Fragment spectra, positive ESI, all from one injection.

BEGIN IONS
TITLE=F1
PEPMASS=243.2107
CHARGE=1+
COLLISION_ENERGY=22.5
81.0701 2 C6H9+
95.0858 1 C7H11+
109.1009 3 C8H13+
121.1015 2 C9H13+
135.1170 6 C10H15+
147.1171 8 C11H15+
149.1328 2 C11H17+
161.1324 7 C12H17+
187.1482 2 C14H19+
243.2108 100 C18H27+ precursor
END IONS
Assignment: The ion is C18H27+. Estimated probability 1.00. tR 14.8 min.

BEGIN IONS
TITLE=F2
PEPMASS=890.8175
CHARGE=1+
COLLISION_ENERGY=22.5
81.0700 5 C6H9+
83.0856 5 C6H11+
95.0855 7 C7H11+
265.2525 7 C18H33O+
577.5193 41 C37H69O4+
589.5193 19 C38H69O4+
591.5350 100 C38H71O4+
603.5349 21 C39H71O4+
605.5504 20 C39H73O4+
617.5504 32 C40H73O4+
END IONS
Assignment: Lipid: TG 53:2 (C56H104O6, [M+NH4]+). tR 14.8 min.

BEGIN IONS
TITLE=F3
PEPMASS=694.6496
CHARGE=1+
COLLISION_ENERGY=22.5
135.1173 5 C10H15+
147.1173 10 C11H15+
149.1328 4 C11H17+
161.1326 9 C12H17+
369.3517 100 C27H45+
END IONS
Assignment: CE 20:2, C47H80O2, [M+NH4]+; cholesteryl ester by its class-specific fragments. tR 14.8 min.

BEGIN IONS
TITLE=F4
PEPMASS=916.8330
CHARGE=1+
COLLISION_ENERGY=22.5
95.0856 10 C7H11+
577.5195 15 C37H69O4+
589.5188 15 C38H69O4+
591.5343 19 C38H71O4+
603.5350 49 C39H71O4+
605.5500 16 C39H73O4+
615.5353 19 C40H71O4+
617.5505 100 C40H73O4+
631.5660 12 C41H75O4+
643.5656 19 C42H75O4+
END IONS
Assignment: Lipid: TG 55:3 (C58H106O6, [M+NH4]+). tR 14.8 min.

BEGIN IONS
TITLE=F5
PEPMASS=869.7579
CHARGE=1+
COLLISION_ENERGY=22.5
181.8225 1
579.5349 1
582.5486 2
585.4922 2
587.5040 1
599.5021 1 C37H68NaO4+
613.5189 4 C38H70NaO4+
634.1676 1
716.7388 1
869.7570 100 C54H102NaO6+ precursor
END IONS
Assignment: Tentative composition C54H102NaO6+. tR 14.8 min.

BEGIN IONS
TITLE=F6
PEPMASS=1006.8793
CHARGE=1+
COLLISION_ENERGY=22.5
81.0699 23 C6H9+
95.0856 36 C7H11+
109.1017 27 C8H13+
395.3310 13 C28H43O+
577.5192 100 C37H69O4+
605.5516 61 C39H73O4+
679.5689 11 C45H75O4+
705.5806 29 C47H77O4+
707.5982 81 C47H79O4+
733.6120 53 C49H81O4+
END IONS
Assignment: [M+NH4]+ of TG 62:7, C65H112O6 (rule-based lipid annotation). tR 14.8 min.

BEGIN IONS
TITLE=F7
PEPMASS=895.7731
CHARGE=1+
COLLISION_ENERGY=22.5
384.8820 1
426.4526 1
559.2752 1
599.5016 2
611.5065 4
613.5187 4
639.5317 2 C40H72NaO4+
895.7728 100 C56H104NaO6+ precursor
END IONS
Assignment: Tentative composition C56H104NaO6+. tR 14.8 min.

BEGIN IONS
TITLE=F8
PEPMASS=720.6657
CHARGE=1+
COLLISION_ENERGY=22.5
147.1174 4 C11H15+
161.1329 12 C12H17+
369.3514 100 C27H45+
END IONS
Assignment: Lipid: CE 22:3 (C49H82O2, [M+NH4]+). tR 14.8 min.

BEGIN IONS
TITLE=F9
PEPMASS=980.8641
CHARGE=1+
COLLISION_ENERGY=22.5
83.0854 17 C6H11+
95.0853 29 C7H11+
109.1011 21 C8H13+
367.2989 20 C26H39O+
579.5347 100 C37H71O4+
605.5508 35 C39H73O4+
659.5965 15 C43H79O4+
679.5655 76 C45H75O4+
681.5889 27
707.5959 58 C47H79O4+
END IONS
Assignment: The ion is C63H114NO6+. Likely class: Glycerolipids. Estimated probability 0.92. tR 14.9 min.

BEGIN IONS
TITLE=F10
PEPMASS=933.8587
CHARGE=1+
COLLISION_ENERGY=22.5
95.0856 8 C7H11+
266.2565 10
603.5328 10
604.5392 31
605.5426 61 C34H73N2O6+
606.5459 38 C38H72NO4+
631.5621 11
632.5702 54
633.5728 100 C40H75NO4+•
634.5761 74 C40H76NO4+
END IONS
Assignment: The ion is C58H113N2O6+. Another ion of the same compound would help confirm this. Estimated probability 0.98. tR 14.9 min.

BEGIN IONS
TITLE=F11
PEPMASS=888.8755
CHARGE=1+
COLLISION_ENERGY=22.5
264.2684 100 C18H34N+
586.5922 18 C40H76NO+
614.6222 24 C42H80NO+
870.8578 11
END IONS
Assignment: Ion C58H114NO4+, likely [M+H]+ of C58H113NO4; structure open. Estimated probability 0.91. tR 14.9 min.
Ranked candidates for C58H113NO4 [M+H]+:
- CCCCCCCCCCCCCC=CC(O)C(COC(=O)CCCCCCCCCCCCCCC)NC(=O)CCCCCCCCCCCCCCCCCCCCCCC (in silico) 0.20
- not listed 0.80

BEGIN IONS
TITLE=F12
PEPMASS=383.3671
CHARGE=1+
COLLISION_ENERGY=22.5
81.0701 7 C6H9+
95.0857 11 C7H11+
109.1015 8 C8H13+
175.1490 7 C13H19+
189.1647 8 C14H21+
217.1965 6
229.1960 9 C17H25+
301.2889 41 C22H37+
313.2897 22 C23H37+
383.3690 100 C28H47+ precursor
END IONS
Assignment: The ion is C28H47+. Estimated probability 0.95. tR 14.9 min.

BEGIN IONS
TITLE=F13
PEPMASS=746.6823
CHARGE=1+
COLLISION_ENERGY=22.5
150.1301 4
161.1324 9 C12H17+
272.9547 4
297.8383 4
369.3528 100 C27H45+
408.1908 5
718.1298 5
END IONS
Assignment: Fragments are those of a cholesteryl ester. Mass fits CE 24:4, C51H84O2, as [M+NH4]+. tR 14.9 min.

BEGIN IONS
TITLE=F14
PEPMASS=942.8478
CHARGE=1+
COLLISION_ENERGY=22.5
80.0494 14
95.0859 12 C7H11+
416.8748 12
591.5342 17 C38H71O4+
605.5519 70 C39H73O4+
619.5692 37 C40H75O4+
641.5466 64 C42H73O4+
643.5652 100 C42H75O4+
655.5594 13
906.5465 12
END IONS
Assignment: Tentative composition C60H112NO6+. tR 14.9 min.

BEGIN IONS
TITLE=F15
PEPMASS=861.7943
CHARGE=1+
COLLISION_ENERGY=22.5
318.2602 12
389.1636 9
514.5091 11 C36H66O+•
521.4055 10
577.5203 97 C37H69O4+
579.5363 100 C37H71O4+
605.5505 96 C39H73O4+
END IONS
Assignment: Ion C55H105O6+, likely [M+H]+ of C55H104O6; structure open. Likely class: Glycerolipids. Estimated probability 0.96. tR 14.9 min.

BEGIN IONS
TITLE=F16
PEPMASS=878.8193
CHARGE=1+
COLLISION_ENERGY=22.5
71.0857 5 C5H11+
83.0856 5 C6H11+
95.0856 8 C7H11+
109.1013 5 C8H13+
239.2369 6 C16H31O+
265.2526 6 C18H33O+
551.5036 5 C35H67O4+
577.5192 100 C37H69O4+
579.5347 99 C37H71O4+
605.5505 80 C39H73O4+
END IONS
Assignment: [M+NH4]+ of TG 52:1, C55H104O6 (rule-based lipid annotation). tR 14.9 min.

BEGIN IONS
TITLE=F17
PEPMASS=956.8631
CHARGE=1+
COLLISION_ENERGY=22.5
81.0700 9 C6H9+
95.0856 11 C7H11+
265.2530 8 C18H33O+
577.5199 19 C37H69O4+
603.5348 37 C39H71O4+
629.5511 24 C41H73O4+
631.5658 25 C41H75O4+
657.5820 100 C43H77O4+
659.5974 10 C43H79O4+
683.5992 17 C45H79O4+
END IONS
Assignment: triacylglycerol; TG 58:4; C61H110O6; [M+NH4]+. tR 15.0 min.

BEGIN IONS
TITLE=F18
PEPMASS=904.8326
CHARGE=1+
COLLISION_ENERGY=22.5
95.0842 4
265.2525 7 C18H33O+
577.5190 18 C37H69O4+
579.5352 7 C37H71O4+
603.5349 50 C39H71O4+
605.5505 100 C39H73O4+
631.5660 17 C41H75O4+
633.5810 4 C41H77O4+
END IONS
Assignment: [M+NH4]+ of TG 54:2, C57H106O6 (rule-based lipid annotation). tR 15.0 min.

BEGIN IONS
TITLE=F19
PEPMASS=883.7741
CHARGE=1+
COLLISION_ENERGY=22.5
577.5128 2
579.5305 2 C35H72NaO4+
580.5282 1
582.5430 1
583.5523 1
599.5012 5 C37H68NaO4+
601.5178 3
605.5521 1 C39H73O4+
627.5302 3 C39H72NaO4+
883.7722 100 C55H104NaO6+ precursor
END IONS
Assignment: Ion C55H104NaO6+, likely [M+Na]+ of C55H104O6; structure open. Likely class: Glycerolipids. Estimated probability 0.96. tR 15.0 min.

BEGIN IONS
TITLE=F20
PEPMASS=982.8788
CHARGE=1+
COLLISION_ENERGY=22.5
81.0700 10 C6H9+
95.0854 11 C7H11+
577.5180 13 C37H69O4+
603.5355 45 C39H71O4+
605.5493 13 C39H73O4+
631.5648 11 C41H75O4+
655.5616 10
681.5774 11 C45H77O4+
683.5967 100 C45H79O4+
709.6090 10 C47H81O4+
END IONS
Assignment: [M+NH4]+ of TG 60:5, C63H112O6 (rule-based lipid annotation). tR 15.0 min.

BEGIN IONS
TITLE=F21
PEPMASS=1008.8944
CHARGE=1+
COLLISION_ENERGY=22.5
95.0860 15 C7H11+
121.1014 14 C9H13+
356.3451 12 C26H44+•
467.1593 13
475.3884 15
574.1285 13
577.5168 67 C37H69O4+
709.6121 100 C47H81O4+
735.6302 47 C49H83O4+
913.6066 13
END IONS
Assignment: Ion C65H118NO6+, likely [M+NH4]+ of C65H114O6; structure open. Likely class: Glycerolipids. Estimated probability 1.00. tR 15.0 min.

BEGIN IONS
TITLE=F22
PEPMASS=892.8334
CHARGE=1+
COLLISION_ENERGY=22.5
81.0699 8 C6H9+
95.0856 12 C7H11+
109.1013 8 C8H13+
565.5192 13 C36H69O4+
577.5195 26 C37H69O4+
579.5352 22 C37H71O4+
591.5349 100 C38H71O4+
593.5506 96 C38H73O4+
605.5505 67 C39H73O4+
619.5661 48 C40H75O4+
END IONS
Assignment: [M+NH4]+ of TG 53:1, C56H106O6 (rule-based lipid annotation). tR 15.0 min.

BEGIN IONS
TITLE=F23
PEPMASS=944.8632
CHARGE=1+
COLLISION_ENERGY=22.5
81.0699 6 C6H9+
109.1015 6 C8H13+
265.2525 8 C18H33O+
575.5020 6 C37H67O4+
589.5179 6 C38H69O4+
603.5344 29 C39H71O4+
617.5507 42 C40H73O4+
631.5661 36 C41H75O4+
645.5820 100 C42H77O4+
659.5968 11 C43H79O4+
END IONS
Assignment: Lipid: TG 57:3 (C60H110O6, [M+NH4]+). Sum composition; the individual chains are not resolved. tR 15.0 min.

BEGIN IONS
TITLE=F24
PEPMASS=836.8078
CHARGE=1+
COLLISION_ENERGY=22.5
71.0857 7 C5H11+
83.0856 11 C6H11+
97.1014 17 C7H13+
265.2541 5 C18H33O+
410.0641 5
493.4164 6
537.5166 5
551.5019 19 C35H67O4+
563.5431 100 C37H71O3+
757.7701 5
END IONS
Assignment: Ion C53H106NO5+, likely [M+NH4]+ of C53H102O5; structure open. Estimated probability 1.00. tR 15.0 min.

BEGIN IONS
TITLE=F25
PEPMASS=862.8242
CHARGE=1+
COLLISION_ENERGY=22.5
83.0856 18 C6H11+
97.1011 26 C7H13+
337.1307 8
558.1944 8
563.5430 63 C37H71O3+
577.5176 34 C37H69O4+
589.5549 100 C39H73O3+
END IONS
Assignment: Ion C55H108NO5+, likely [M+NH4]+ of C55H104O5; structure open. Estimated probability 0.94. tR 15.1 min.

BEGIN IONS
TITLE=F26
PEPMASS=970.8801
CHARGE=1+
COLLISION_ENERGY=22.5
95.0856 23 C7H11+
445.7143 20
533.7411 23
617.5475 45 C40H73O4+
657.5744 44
671.5936 100 C44H79O4+
697.6041 24 C45H79NO4+•
711.2793 22
771.4700 22
784.5679 25
END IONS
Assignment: The ion is C62H116NO6+. Likely class: Glycerolipids. Estimated probability 0.97. tR 15.1 min.

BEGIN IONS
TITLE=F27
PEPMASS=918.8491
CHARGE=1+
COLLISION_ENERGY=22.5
95.0856 9 C7H11+
577.5201 12 C37H69O4+
591.5349 30 C38H71O4+
603.5343 13 C39H71O4+
605.5506 71 C39H73O4+
617.5507 58 C40H73O4+
619.5662 100 C40H75O4+
631.5663 11 C41H75O4+
633.5812 8 C41H77O4+
645.5815 21 C42H77O4+
END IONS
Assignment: Lipid: TG 55:2 (C58H108O6, [M+NH4]+). tR 15.1 min.

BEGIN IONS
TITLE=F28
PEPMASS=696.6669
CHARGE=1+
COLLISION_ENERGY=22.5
88.1122 5 C5H14N+
135.1170 6 C10H15+
147.1171 6 C11H15+
149.1325 4 C11H17+
161.1322 12 C12H17+
369.3517 100 C27H45+
END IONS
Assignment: cholesteryl ester; CE 20:1; C47H82O2; [M+NH4]+. tR 15.1 min.

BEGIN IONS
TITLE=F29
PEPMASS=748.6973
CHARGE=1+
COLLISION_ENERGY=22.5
135.1173 4 C10H15+
147.1169 5 C11H15+
149.1326 4 C11H17+
161.1328 5 C12H17+
175.1484 4 C13H19+
233.2272 4 C17H29+
369.3514 100 C27H45+
END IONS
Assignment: Lipid: CE 24:3 (C51H86O2, [M+NH4]+). tR 15.2 min.

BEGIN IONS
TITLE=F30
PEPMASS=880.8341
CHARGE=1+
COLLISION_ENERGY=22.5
71.0857 4 C5H11+
95.0856 5 C7H11+
551.5029 7 C35H67O4+
579.5349 100 C37H71O4+
607.5660 45 C39H75O4+
END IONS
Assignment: [M+NH4]+ of TG 52:0, C55H106O6 (rule-based lipid annotation). tR 15.2 min.

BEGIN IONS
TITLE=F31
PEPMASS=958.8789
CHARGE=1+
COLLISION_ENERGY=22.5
575.5045 14 C37H67O4+
577.5203 16 C37H69O4+
603.5344 29 C39H71O4+
605.5506 42 C39H73O4+
631.5656 32 C41H75O4+
633.5838 12 C41H77O4+
657.5821 34 C43H77O4+
659.5974 100 C43H79O4+
685.6133 20 C45H81O4+
687.6286 15 C45H83O4+
END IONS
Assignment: [M+NH4]+ of TG 58:3, C61H112O6 (rule-based lipid annotation). tR 15.2 min.

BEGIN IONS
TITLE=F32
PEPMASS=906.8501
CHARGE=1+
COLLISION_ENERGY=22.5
95.0855 6 C7H11+
97.1012 4 C7H13+
109.1012 4 C8H13+
265.2526 4 C18H33O+
267.2683 4 C18H35O+
577.5194 18 C37H69O4+
579.5349 21 C37H71O4+
605.5506 100 C39H73O4+
607.5661 57 C39H75O4+
633.5817 28 C41H77O4+
END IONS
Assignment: triacylglycerol; TG 54:1; C57H108O6; [M+NH4]+. tR 15.2 min.

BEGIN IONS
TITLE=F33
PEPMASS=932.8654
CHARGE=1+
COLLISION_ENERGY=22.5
81.0702 9 C6H9+
575.5024 9 C37H67O4+
577.5197 14 C37H69O4+
603.5352 24 C39H71O4+
605.5503 59 C39H73O4+
607.5671 28 C39H75O4+
631.5657 63 C41H75O4+
633.5820 100 C41H77O4+
659.5981 23 C43H79O4+
661.6145 16 C43H81O4+
END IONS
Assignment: triacylglycerol; TG 56:2; C59H110O6; [M+NH4]+. tR 15.3 min.

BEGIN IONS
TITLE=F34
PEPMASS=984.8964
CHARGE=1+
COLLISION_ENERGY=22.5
109.1013 18 C8H13+
132.1239 19
203.8028 17
230.1450 21
591.8022 22
605.5499 82 C39H73O4+
657.5771 29
683.5922 83
685.6082 100
796.6040 23
END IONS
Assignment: Lipid: TG 60:4 (C63H114O6, [M+NH4]+). tR 15.3 min.

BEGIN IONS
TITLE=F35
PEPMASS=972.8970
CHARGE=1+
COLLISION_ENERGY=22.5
88.0185 6
88.1123 11
393.8359 6
589.5184 8 C38H69O4+
603.5331 24 C39H71O4+
631.5618 7
645.5801 8 C42H77O4+
659.5929 8
673.6132 100 C44H81O4+
801.1399 6
END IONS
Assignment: The ion is C62H118NO6+. Likely class: Glycerolipids. Estimated probability 0.99. tR 15.3 min.

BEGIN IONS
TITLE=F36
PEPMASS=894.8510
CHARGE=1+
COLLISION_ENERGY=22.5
83.0857 5 C6H11+
95.0860 6 C7H11+
109.1012 5 C8H13+
123.1171 5 C9H15+
565.5168 4 C36H69O4+
579.5337 22 C37H71O4+
587.9230 4
593.5514 100 C38H73O4+
607.5656 51 C39H75O4+
621.5795 17 C40H77O4+
END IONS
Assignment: Lipid: TG 53:0 (C56H108O6, [M+NH4]+). tR 15.3 min.

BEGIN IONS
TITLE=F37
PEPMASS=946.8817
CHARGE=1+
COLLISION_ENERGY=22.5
88.1122 30
95.0856 12 C7H11+
563.5004 12 C36H67O4+
577.5198 47 C37H69O4+
605.5501 20 C39H73O4+
619.5667 27 C40H75O4+
633.5828 26 C41H77O4+
645.5833 25 C42H77O4+
647.5971 100 C42H79O4+
673.6132 48 C44H81O4+
END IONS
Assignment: The ion is C60H116NO6+. Estimated probability 0.99. tR 15.3 min.

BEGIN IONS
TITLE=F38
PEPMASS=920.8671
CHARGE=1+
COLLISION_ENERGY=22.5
88.1121 44
577.5173 19 C37H69O4+
591.5394 33
593.5469 27 C38H73O4+
605.5489 40 C39H73O4+
607.5665 35 C39H75O4+
619.5651 100 C40H75O4+
621.5785 66 C40H77O4+
633.5817 38 C41H77O4+
647.5993 58 C42H79O4+
END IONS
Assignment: The ion is C58H114NO6+. Likely class: Glycerolipids. Estimated probability 0.99. tR 15.3 min.

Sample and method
Organism: Homo sapiens
Instrument: Thermo Q Exactive Orbitrap
Treatment: desaturase inhibitor
Method: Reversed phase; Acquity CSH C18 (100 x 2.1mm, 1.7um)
Strain: HepG2
Time: 24 h
Material: HepG2 cells
Title: Monophasic lipidomics extraction in cancer cell line
